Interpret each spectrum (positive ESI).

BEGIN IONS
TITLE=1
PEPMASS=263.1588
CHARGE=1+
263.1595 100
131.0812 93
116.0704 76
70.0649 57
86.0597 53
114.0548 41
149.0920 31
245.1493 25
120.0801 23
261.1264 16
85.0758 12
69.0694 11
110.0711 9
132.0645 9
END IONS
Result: Ion C11H23N2O5+, likely [M+H]+ of C11H22N2O5; structure open. Class: Carboxylic acids and derivatives. (p = 0.98). Eluted at 62 s.
Assigned peaks: m/z 263.1595 C11H23N2O5+ precursor; m/z 245.1493 C11H21N2O4+ (H2O lost); m/z 149.0920 C5H13N2O3+ (C6H10O2 lost); m/z 132.0645 C5H10NO3+ (C6H13NO2 lost); m/z 131.0812 C5H11N2O2+ (C6H12O3 lost); m/z 120.0801 C8H10N+ (C3H13NO5 lost); m/z 116.0704 C5H10NO2+ (C6H13NO3 lost); m/z 114.0548 C5H8NO2+ (C6H15NO3 lost); m/z 86.0597 C4H8NO+ (C7H15NO4 lost); m/z 85.0758 C4H9N2+ (C7H14O5 lost); m/z 70.0649 C4H8N+ (C7H15NO5 lost); m/z 69.0694 C5H9+ (C6H14N2O5 lost)

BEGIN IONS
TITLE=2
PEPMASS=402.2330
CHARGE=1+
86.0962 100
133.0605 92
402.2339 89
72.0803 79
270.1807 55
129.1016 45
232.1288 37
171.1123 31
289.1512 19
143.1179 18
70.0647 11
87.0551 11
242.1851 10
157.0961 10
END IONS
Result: Ion C17H32N5O6+, likely [M+H]+ of C17H31N5O6; structure open. Class: Polypeptides. (p = 0.98). Eluted at 62 s.
Possible structures for C17H31N5O6 [M+H]+ (probability): CCC(C)C(N)C(=O)NCC(=O)NC(C(=O)NC(CC(N)=O)C(=O)O)C(C)C (in silico) (0.10); CC(C)CC(N)C(=O)NCC(=O)NC(C(=O)NC(CC(N)=O)C(=O)O)C(C)C (in silico) (0.06); other (0.84)
Assigned peaks: m/z 402.2339 C17H32N5O6+ precursor; m/z 289.1512 C11H21N4O5+ (C6H11NO lost); m/z 270.1807 C13H24N3O3+ (C4H8N2O3 lost); m/z 242.1851 C12H24N3O2+ (C5H8N2O4 lost); m/z 232.1288 C9H18N3O4+ (C8H14N2O2 lost); m/z 171.1123 C8H15N2O2+; m/z 157.0961 C7H13N2O2+; m/z 143.1179 C7H15N2O+; m/z 133.0605 C4H9N2O3+; m/z 129.1016 C6H13N2O+; m/z 87.0551 C3H7N2O+; m/z 86.0962 C5H12N+; m/z 72.0803 C4H10N+; m/z 70.0647 C4H8N+

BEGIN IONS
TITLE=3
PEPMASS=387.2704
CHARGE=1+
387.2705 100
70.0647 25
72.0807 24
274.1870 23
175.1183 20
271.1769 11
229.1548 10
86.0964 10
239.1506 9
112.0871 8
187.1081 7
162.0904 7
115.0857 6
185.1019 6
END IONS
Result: Ion C17H35N6O4+, likely [M+H]+ of C17H34N6O4; structure open. (p = 0.97). Eluted at 67 s.
Assigned peaks: m/z 387.2705 C17H35N6O4+ precursor; m/z 274.1870 C11H24N5O3+ (C6H11NO lost); m/z 271.1769 C12H23N4O3+ (C5H12N2O lost); m/z 239.1506 C11H19N4O2+ (C6H16N2O2 lost); m/z 229.1548 C11H21N2O3+ (C6H14N4O lost); m/z 187.1081 C8H15N2O3+; m/z 175.1183 C6H15N4O2+; m/z 162.0904 C10H12NO+; m/z 115.0857 C5H11N2O+; m/z 112.0871 C5H10N3+; m/z 86.0964 C5H12N+; m/z 72.0807 C4H10N+; m/z 70.0647 C4H8N+

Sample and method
Organism: Burkholderia cenocepacia
Acquired on: impact II
Method: positive mode, impact II
Medium: M9 minimal medium
Genotype: hmgA mutant (pyomelanin-producing)
Extract: C18 SPE
Strain: K56-2
Dataset: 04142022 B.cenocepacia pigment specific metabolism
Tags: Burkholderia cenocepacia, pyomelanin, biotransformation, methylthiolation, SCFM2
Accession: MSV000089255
